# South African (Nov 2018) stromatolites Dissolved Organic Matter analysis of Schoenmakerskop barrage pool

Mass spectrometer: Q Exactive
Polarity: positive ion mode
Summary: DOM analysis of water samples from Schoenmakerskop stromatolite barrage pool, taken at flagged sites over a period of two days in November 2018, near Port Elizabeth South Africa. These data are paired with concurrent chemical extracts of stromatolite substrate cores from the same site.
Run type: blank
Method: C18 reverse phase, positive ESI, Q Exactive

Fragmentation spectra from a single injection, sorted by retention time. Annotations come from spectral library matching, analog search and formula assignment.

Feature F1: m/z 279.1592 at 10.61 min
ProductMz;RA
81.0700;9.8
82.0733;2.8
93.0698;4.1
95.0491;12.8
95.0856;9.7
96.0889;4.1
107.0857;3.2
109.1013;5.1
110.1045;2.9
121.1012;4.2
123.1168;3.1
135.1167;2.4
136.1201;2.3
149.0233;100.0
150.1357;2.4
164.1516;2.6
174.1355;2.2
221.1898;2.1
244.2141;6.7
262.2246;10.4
Likely formula C16H22O4 ([M+H]+, ion C16H23O4+). Class: Benzene and substituted derivatives.
Structure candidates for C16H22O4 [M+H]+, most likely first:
  Dibutyl phthalate, CCCCOC(=O)c1ccccc1C(=O)OCCCC, p=0.19
  Octyl hydrogen phthalate, CCCCCCCCOC(=O)c1ccccc1C(=O)O, p=0.06
  Diisobutyl phthalate, CC(C)COC(=O)c1ccccc1C(=O)OCC(C)C, p=0.06
  2-O-butan-2-yl 1-O-butyl benzene-1,2-dicarboxylate, CCCCOC(=O)c1ccccc1C(=O)OC(C)CC, p=0.04
  none of these, p=0.65
Annotated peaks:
  149.0233 = C8H5O3+ (C8H18O lost)
  121.1012 = C9H13+ (C7H10O4 lost)
  109.1013 = C8H13+ (C8H10O4 lost)
  95.0856 = C7H11+ (C9H12O4 lost)
  95.0491 = C6H7O+ (C10H16O3 lost)
  93.0698 = C7H9+ (C9H14O4 lost)
  81.0700 = C6H9+ (C10H14O4 lost)

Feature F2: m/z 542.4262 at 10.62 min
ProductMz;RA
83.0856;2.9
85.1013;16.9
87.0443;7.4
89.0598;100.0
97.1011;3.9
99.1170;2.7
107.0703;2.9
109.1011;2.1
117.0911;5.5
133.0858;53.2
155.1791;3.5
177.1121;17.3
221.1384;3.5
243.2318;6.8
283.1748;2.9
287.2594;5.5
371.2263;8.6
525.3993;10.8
Level 3: related to the [M+NH4]+ ion of Polidocanol, CCCCCCCCCCCCOCCOCCOCCOCCOCCOCCOCCOCCOCCO, with -C3H6O (-58.0419 Da). Ion C27H60NO9+, neutral C27H56O9. The link is tentative.
Annotated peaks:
  525.3993 = C27H57O9+ (NH3 lost)
  283.1748 = C12H27O7+
  243.2318 = C15H31O2+
  221.1384 = C10H21O5+
  177.1121 = C8H17O4+
  155.1791 = C11H23+
  133.0858 = C6H13O3+
  117.0911 = C6H13O2+
  107.0703 = C4H11O3+
  99.1170 = C7H15+
  97.1011 = C7H13+
  89.0598 = C4H9O2+
  87.0443 = C4H7O2+
  85.1013 = C6H13+
  83.0856 = C6H11+

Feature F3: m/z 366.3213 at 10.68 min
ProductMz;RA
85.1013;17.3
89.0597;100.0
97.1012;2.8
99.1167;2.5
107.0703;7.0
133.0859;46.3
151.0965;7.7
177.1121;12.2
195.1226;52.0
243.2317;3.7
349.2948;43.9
Likely formula C19H40O5 ([M+NH4]+, ion C19H44NO5+). Class: Organooxygen compounds.
Structure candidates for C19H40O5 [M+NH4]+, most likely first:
  2-[2-[2-(2-undecoxyethoxy)ethoxy]ethoxy]ethanol, CCCCCCCCCCCOCCOCCOCCOCCO, p=0.49
  none of these, p=0.51
Annotated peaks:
  349.2948 = C19H41O5+ (NH3 lost)
  195.1226 = C8H19O5+ (C11H25N lost)
  151.0965 = C6H15O4+
  107.0703 = C4H11O3+
  85.1013 = C6H13+

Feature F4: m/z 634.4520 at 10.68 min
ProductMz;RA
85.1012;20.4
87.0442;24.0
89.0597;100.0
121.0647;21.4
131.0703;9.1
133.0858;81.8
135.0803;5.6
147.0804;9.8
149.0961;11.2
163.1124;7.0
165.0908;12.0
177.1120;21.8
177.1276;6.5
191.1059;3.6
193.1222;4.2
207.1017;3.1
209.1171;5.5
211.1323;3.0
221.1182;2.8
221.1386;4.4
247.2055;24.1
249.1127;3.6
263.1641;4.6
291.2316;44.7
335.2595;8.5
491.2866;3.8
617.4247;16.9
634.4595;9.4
Putatively Nonoxynol-9 (C33H60O10, [M+NH4]+): C(COCCOCCOCCO)OCCOCCOCCOCCOCCOc1ccc(CCCCCCCCC)cc1. Compound class: Benzenoids / Phenol ethers.
Annotated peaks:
  634.4595 = precursor
  617.4247 = C33H61O10+ (NH3 lost)
  491.2866 = C24H43O10+ (C9H21N lost)
  291.2316 = C19H31O2+
  247.2055 = C17H27O+
  221.1386 = C10H21O5+
  211.1323 = C12H19O3+
  209.1171 = C12H17O3+
  193.1222 = C12H17O2+
  191.1059 = C12H15O2+
  177.1120 = C8H17O4+
  165.0908 = C10H13O2+
  163.1124 = C11H15O+
  149.0961 = C10H13O+
  147.0804 = C10H11O+
  135.0803 = C9H11O+
  133.0858 = C6H13O3+
  131.0703 = C6H11O3+
  121.0647 = C8H9O+
  89.0597 = C4H9O2+
  87.0442 = C4H7O2+
  85.1012 = C6H13+

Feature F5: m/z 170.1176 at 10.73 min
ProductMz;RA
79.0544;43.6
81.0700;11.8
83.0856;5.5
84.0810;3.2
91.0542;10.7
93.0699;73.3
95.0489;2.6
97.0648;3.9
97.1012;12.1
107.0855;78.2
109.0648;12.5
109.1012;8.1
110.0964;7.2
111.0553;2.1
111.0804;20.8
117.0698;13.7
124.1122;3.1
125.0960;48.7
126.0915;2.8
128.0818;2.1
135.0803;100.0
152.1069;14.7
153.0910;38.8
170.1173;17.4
Composition C9H16NO2+; not identified further.
Annotated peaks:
  170.1173 = precursor
  153.0910 = C9H13O2+ (NH3 lost)
  152.1069 = C9H14NO+ (H2O lost)
  135.0803 = C9H11O+ (H2O + NH3 lost)
  125.0960 = C8H13O+ (CH3NO lost)
  117.0698 = C9H9+ (2 H2O + NH3 lost)
  111.0804 = C7H11O+ (C2H5NO lost)
  110.0964 = C7H12N+ (C2H4O2 lost)
  109.1012 = C8H13+ (CH3NO2 lost)
  109.0648 = C7H9O+ (C2H7NO lost)
  107.0855 = C8H11+ (CH5NO2 lost)
  97.1012 = C7H13+ (C2H3NO2 lost)
  93.0699 = C7H9+ (C2H7NO2 lost)
  91.0542 = C7H7+ (C2H9NO2 lost)
  83.0856 = C6H11+ (C3H5NO2 lost)
  81.0700 = C6H9+ (C3H7NO2 lost)
  79.0544 = C6H7+ (C3H9NO2 lost)

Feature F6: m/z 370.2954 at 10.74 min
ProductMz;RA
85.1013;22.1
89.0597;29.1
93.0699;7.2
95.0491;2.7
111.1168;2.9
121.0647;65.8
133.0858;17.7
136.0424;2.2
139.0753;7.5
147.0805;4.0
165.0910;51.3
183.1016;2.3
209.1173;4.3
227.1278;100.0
Likely formula C21H36O4 ([M+NH4]+, ion C21H40NO4+). Class: Phenol ethers.
Structure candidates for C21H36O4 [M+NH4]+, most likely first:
  CCCCCCC(C)(C)c1ccc(OCCOCCOCCO)cc1, p=0.29
  none of these, p=0.71
Annotated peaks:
  227.1278 = C12H19O4+ (C9H21N lost)
  165.0910 = C10H13O2+
  139.0753 = C8H11O2+
  121.0647 = C8H9O+
  93.0699 = C7H9+
  85.1013 = C6H13+

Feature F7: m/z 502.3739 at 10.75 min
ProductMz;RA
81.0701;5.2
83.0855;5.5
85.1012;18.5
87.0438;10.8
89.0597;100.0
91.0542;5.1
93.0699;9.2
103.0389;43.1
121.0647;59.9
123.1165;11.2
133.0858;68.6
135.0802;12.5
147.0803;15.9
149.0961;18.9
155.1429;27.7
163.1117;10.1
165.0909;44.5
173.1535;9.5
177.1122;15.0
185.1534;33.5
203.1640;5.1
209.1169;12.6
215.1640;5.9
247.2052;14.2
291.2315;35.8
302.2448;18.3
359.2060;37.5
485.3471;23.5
Composition C27H52NO7+; not identified further. Class: Benzene and substituted derivatives.
Annotated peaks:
  485.3471 = C27H49O7+ (NH3 lost)
  359.2060 = C18H31O7+ (C9H21N lost)
  247.2052 = C17H27O+
  215.1640 = C12H23O3+
  209.1169 = C12H17O3+
  203.1640 = C11H23O3+
  185.1534 = C11H21O2+
  173.1535 = C10H21O2+
  165.0909 = C10H13O2+
  163.1117 = C11H15O+
  155.1429 = C10H19O+
  149.0961 = C10H13O+
  147.0803 = C10H11O+
  135.0802 = C9H11O+
  123.1165 = C9H15+
  121.0647 = C8H9O+
  103.0389 = C4H7O3+
  93.0699 = C7H9+
  91.0542 = C7H7+
  87.0438 = C4H7O2+
  85.1012 = C6H13+
  83.0855 = C6H11+
  81.0701 = C6H9+

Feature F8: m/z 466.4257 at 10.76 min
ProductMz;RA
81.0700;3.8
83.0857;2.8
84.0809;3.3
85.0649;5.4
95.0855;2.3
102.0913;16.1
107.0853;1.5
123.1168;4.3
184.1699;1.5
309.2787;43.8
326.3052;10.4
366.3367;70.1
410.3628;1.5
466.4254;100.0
Composition C29H56NO3+; not identified further. Class: Fatty Acyls.
Annotated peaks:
  466.4254 = precursor
  366.3367 = C23H44NO2+ (C6H12O lost)
  326.3052 = C20H40NO2+ (C9H16O lost)
  309.2787 = C20H37O2+ (C9H19NO lost)
  123.1168 = C9H15+
  102.0913 = C5H12NO+
  85.0649 = C5H9O+
  84.0809 = C5H10N+
  81.0700 = C6H9+

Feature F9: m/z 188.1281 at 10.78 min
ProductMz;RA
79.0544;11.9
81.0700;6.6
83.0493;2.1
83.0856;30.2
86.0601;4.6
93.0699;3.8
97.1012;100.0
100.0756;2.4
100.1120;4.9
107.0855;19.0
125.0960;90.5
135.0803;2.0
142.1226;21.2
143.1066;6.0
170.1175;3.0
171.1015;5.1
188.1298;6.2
Likely formula C9H17NO3 ([M+H]+, ion C9H18NO3+).
Annotated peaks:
  188.1298 = precursor
  171.1015 = C9H15O3+ (NH3 lost)
  143.1066 = C8H15O2+ (CH3NO lost)
  142.1226 = C8H16NO+ (CH2O2 lost)
  125.0960 = C8H13O+ (CH5NO2 lost)
  107.0855 = C8H11+ (CH7NO3 lost)
  100.1120 = C6H14N+ (C3H4O3 lost)
  97.1012 = C7H13+ (C2H5NO3 lost)
  86.0601 = C4H8NO+ (C5H10O2 lost)
  83.0856 = C6H11+ (C3H7NO3 lost)
  81.0700 = C6H9+ (C3H9NO3 lost)
  79.0544 = C6H7+ (C3H11NO3 lost)

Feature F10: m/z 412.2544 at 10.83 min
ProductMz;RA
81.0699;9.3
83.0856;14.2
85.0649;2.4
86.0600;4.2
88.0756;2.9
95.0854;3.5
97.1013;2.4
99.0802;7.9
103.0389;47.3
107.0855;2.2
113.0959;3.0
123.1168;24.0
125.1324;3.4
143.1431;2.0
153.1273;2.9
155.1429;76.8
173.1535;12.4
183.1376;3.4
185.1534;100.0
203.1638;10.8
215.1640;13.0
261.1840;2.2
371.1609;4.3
Likely formula C18H34O9 ([M+NH4]+, ion C18H38NO9+).
Annotated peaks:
  215.1640 = C12H23O3+ (C6H15NO6 lost)
  203.1638 = C11H23O3+
  185.1534 = C11H21O2+
  173.1535 = C10H21O2+
  155.1429 = C10H19O+
  123.1168 = C9H15+
  103.0389 = C4H7O3+
  99.0802 = C6H11O+
  83.0856 = C6H11+
  81.0699 = C6H9+

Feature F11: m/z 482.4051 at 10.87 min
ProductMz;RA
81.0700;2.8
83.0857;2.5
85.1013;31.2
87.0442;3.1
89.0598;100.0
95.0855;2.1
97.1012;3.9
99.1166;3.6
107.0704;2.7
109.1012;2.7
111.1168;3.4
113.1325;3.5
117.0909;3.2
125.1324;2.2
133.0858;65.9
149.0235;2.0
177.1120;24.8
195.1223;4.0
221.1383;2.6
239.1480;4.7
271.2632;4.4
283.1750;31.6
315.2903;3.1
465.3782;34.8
Likely formula C25H52O7 ([M+NH4]+, ion C25H56NO7+). Class: Organooxygen compounds.
Structure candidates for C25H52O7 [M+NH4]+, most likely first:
  CCCCCCCCCCCCCOCCOCCOCCOCCOCCOCCO, p=0.30
  CC(C)CCCCCCCCCCOCCOCCOCCOCCOCCOCCO, p=0.09
  none of these, p=0.61
Annotated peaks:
  465.3782 = C25H53O7+ (NH3 lost)
  283.1750 = C12H27O7+ (C13H29N lost)
  239.1480 = C10H23O6+
  85.1013 = C6H13+

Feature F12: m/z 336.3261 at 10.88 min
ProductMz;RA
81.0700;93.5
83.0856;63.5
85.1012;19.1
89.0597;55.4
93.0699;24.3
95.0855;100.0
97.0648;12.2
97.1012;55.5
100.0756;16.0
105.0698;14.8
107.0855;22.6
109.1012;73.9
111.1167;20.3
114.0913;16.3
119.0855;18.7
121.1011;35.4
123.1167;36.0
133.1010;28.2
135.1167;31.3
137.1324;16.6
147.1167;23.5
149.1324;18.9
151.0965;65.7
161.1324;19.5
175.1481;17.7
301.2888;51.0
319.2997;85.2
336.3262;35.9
Likely formula C22H41NO ([M+H]+, ion C22H42NO+).
Annotated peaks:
  336.3262 = precursor
  319.2997 = C22H39O+ (NH3 lost)
  301.2888 = C22H37+ (H2O + NH3 lost)
  175.1481 = C13H19+ (C9H23NO lost)
  161.1324 = C12H17+ (C10H25NO lost)
  149.1324 = C11H17+ (C11H25NO lost)
  147.1167 = C11H15+ (C11H27NO lost)
  137.1324 = C10H17+ (C12H25NO lost)
  135.1167 = C10H15+
  133.1010 = C10H13+
  123.1167 = C9H15+
  121.1011 = C9H13+
  119.0855 = C9H11+
  114.0913 = C6H12NO+
  111.1167 = C8H15+
  109.1012 = C8H13+
  107.0855 = C8H11+
  105.0698 = C8H9+
  100.0756 = C5H10NO+
  97.1012 = C7H13+
  97.0648 = C6H9O+
  95.0855 = C7H11+
  93.0699 = C7H9+
  85.1012 = C6H13+
  83.0856 = C6H11+
  81.0700 = C6H9+

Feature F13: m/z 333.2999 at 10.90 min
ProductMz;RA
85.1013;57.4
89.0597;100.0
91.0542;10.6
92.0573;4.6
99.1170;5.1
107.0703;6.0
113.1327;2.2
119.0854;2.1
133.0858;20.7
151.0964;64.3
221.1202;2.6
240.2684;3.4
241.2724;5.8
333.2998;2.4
Composition C19H41O4+; not identified further. Class: Organooxygen compounds.
Annotated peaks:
  333.2998 = precursor
  151.0964 = C6H15O4+ (C13H26 lost)
  107.0703 = C4H11O3+
  99.1170 = C7H15+
  91.0542 = C7H7+
  85.1013 = C6H13+

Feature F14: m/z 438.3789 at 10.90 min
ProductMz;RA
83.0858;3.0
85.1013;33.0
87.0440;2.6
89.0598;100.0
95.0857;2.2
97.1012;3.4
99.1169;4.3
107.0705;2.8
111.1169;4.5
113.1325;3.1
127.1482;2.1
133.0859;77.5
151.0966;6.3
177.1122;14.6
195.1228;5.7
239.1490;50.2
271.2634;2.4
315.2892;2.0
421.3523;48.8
Likely formula C23H48O6 ([M+NH4]+, ion C23H52NO6+). Class: Organooxygen compounds.
Structure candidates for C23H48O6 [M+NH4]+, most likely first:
  2-[2-[2-[2-(2-tridecoxyethoxy)ethoxy]ethoxy]ethoxy]ethanol, CCCCCCCCCCCCCOCCOCCOCCOCCOCCO, p=0.30
  none of these, p=0.70
Annotated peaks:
  421.3523 = C23H49O6+ (NH3 lost)
  239.1490 = C10H23O6+ (C13H29N lost)
  195.1228 = C8H19O5+
  151.0966 = C6H15O4+
  111.1169 = C8H15+
  99.1169 = C7H15+
  85.1013 = C6H13+

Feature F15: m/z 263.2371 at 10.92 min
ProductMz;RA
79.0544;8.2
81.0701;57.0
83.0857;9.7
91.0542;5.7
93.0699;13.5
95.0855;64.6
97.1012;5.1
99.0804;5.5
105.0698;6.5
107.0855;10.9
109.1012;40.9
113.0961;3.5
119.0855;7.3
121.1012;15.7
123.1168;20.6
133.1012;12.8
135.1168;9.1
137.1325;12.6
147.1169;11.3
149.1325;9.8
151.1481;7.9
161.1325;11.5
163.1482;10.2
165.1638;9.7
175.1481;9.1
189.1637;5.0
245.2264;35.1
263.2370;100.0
Composition C18H31O+; not identified further. Class: Fatty Acyls.
Annotated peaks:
  263.2370 = precursor
  245.2264 = C18H29+ (H2O lost)
  189.1637 = C14H21+ (C4H10O lost)
  175.1481 = C13H19+ (C5H12O lost)
  165.1638 = C12H21+ (C6H10O lost)
  163.1482 = C12H19+ (C6H12O lost)
  161.1325 = C12H17+ (C6H14O lost)
  151.1481 = C11H19+ (C7H12O lost)
  149.1325 = C11H17+ (C7H14O lost)
  147.1169 = C11H15+ (C7H16O lost)
  137.1325 = C10H17+ (C8H14O lost)
  135.1168 = C10H15+ (C8H16O lost)
  133.1012 = C10H13+ (C8H18O lost)
  123.1168 = C9H15+ (C9H16O lost)
  121.1012 = C9H13+ (C9H18O lost)
  119.0855 = C9H11+ (C9H20O lost)
  113.0961 = C7H13O+ (C11H18 lost)
  109.1012 = C8H13+ (C10H18O lost)
  107.0855 = C8H11+ (C10H20O lost)
  105.0698 = C8H9+ (C10H22O lost)
  99.0804 = C6H11O+ (C12H20 lost)
  97.1012 = C7H13+ (C11H18O lost)
  95.0855 = C7H11+ (C11H20O lost)
  93.0699 = C7H9+ (C11H22O lost)
  91.0542 = C7H7+ (C11H24O lost)
  83.0857 = C6H11+ (C12H20O lost)
  81.0701 = C6H9+ (C12H22O lost)
  79.0544 = C6H7+ (C12H24O lost)

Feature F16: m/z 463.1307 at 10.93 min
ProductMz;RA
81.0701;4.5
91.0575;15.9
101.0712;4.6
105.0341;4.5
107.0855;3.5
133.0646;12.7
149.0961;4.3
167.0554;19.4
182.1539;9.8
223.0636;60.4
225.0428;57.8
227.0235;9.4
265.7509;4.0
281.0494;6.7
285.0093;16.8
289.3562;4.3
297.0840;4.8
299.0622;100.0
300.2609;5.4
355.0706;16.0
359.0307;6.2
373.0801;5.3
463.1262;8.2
Composition C23H22F3N2O3S+; not identified further.
Annotated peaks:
  463.1262 = precursor
  373.0801 = C19H12F3N2O3+ (C4H10S lost)
  359.0307 = C17H9F2N2O3S+ (C6H13F lost)
  355.0706 = C19H13F2N2OS+ (C4H9FO2 lost)
  299.0622 = C16H9F2N2O2+ (C7H13FOS lost)
  149.0961 = C10H13O+
  133.0646 = C9H9O+
  101.0712 = C4H9N2O+
  91.0575 = C4H11S+
  81.0701 = C6H9+

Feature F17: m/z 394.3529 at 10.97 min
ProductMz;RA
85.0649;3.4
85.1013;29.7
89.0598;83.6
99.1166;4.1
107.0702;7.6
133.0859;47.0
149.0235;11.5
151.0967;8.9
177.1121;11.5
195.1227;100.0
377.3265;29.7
Likely formula C21H44O5 ([M+NH4]+, ion C21H48NO5+). Class: Organooxygen compounds.
Structure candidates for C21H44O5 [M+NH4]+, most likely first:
  2-[2-[2-(2-tridecoxyethoxy)ethoxy]ethoxy]ethanol, CCCCCCCCCCCCCOCCOCCOCCOCCO, p=0.13
  2-[2-[2-(2-tridecan-7-yloxyethoxy)ethoxy]ethoxy]ethanol, CCCCCCC(CCCCCC)OCCOCCOCCOCCO, p=0.06
  CCCCCCCCCCCC(C)OCCOCCOCCOCCO (in silico), p=0.04
  none of these, p=0.77
Annotated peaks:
  377.3265 = C21H45O5+ (NH3 lost)
  195.1227 = C8H19O5+ (C13H29N lost)
  151.0967 = C6H15O4+
  107.0702 = C4H11O3+
  99.1166 = C7H15+
  85.1013 = C6H13+

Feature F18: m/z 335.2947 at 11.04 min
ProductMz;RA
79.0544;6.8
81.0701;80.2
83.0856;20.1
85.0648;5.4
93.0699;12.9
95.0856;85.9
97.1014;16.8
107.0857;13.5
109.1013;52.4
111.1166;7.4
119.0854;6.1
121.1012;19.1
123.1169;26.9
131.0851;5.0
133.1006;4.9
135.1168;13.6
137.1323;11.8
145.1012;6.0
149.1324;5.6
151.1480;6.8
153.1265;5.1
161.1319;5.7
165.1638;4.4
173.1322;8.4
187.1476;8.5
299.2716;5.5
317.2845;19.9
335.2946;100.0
Composition C22H39O2+; not identified further.
Annotated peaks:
  335.2946 = precursor
  317.2845 = C22H37O+ (H2O lost)
  173.1322 = C13H17+ (C9H22O2 lost)
  165.1638 = C12H21+ (C10H18O2 lost)
  161.1319 = C12H17+ (C10H22O2 lost)
  153.1265 = C10H17O+ (C12H22O lost)
  151.1480 = C11H19+ (C11H20O2 lost)
  149.1324 = C11H17+ (C11H22O2 lost)
  145.1012 = C11H13+ (C11H26O2 lost)
  137.1323 = C10H17+ (C12H22O2 lost)
  135.1168 = C10H15+
  133.1006 = C10H13+
  131.0851 = C10H11+
  123.1169 = C9H15+
  121.1012 = C9H13+
  119.0854 = C9H11+
  111.1166 = C8H15+
  109.1013 = C8H13+
  107.0857 = C8H11+
  97.1014 = C7H13+
  95.0856 = C7H11+
  93.0699 = C7H9+
  85.0648 = C5H9O+
  83.0856 = C6H11+
  81.0701 = C6H9+
  79.0544 = C6H7+

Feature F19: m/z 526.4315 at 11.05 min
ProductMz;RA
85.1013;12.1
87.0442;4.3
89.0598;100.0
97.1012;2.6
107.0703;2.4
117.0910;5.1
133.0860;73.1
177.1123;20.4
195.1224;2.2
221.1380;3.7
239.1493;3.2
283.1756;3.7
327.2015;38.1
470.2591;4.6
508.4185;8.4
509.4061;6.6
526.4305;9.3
Likely formula C27H56O8 ([M+NH4]+, ion C27H60NO8+). Class: Organooxygen compounds.
Structure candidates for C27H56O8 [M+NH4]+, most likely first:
  CCCCCCCCCCCCCOCCOCCOCCOCCOCCOCCOCCO, p=0.19
  CCCCCCCCCCCC(C)OCCOCCOCCOCCOCCOCCOCCO (in silico), p=0.10
  none of these, p=0.71
Annotated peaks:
  526.4305 = precursor
  509.4061 = C27H57O8+ (NH3 lost)
  327.2015 = C14H31O8+ (C13H29N lost)
  117.0910 = C6H13O2+
  87.0442 = C4H7O2+
  85.1013 = C6H13+

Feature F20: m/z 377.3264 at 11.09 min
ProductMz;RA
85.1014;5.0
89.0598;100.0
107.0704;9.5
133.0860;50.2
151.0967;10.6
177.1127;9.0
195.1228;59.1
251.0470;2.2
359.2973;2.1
Likely formula C21H44O5 ([M+H]+, ion C21H45O5+). Class: Organooxygen compounds.
Structure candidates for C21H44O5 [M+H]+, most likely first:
  2-[2-[2-(2-tridecoxyethoxy)ethoxy]ethoxy]ethanol, CCCCCCCCCCCCCOCCOCCOCCOCCO, p=0.46
  2-[2-[2-[2-(11-methyldodecoxy)ethoxy]ethoxy]ethoxy]ethanol, CC(C)CCCCCCCCCCOCCOCCOCCOCCO, p=0.03
  none of these, p=0.51
Annotated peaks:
  195.1228 = C8H19O5+ (C13H26 lost)
  151.0967 = C6H15O4+
  107.0704 = C4H11O3+
  85.1014 = C6H13+
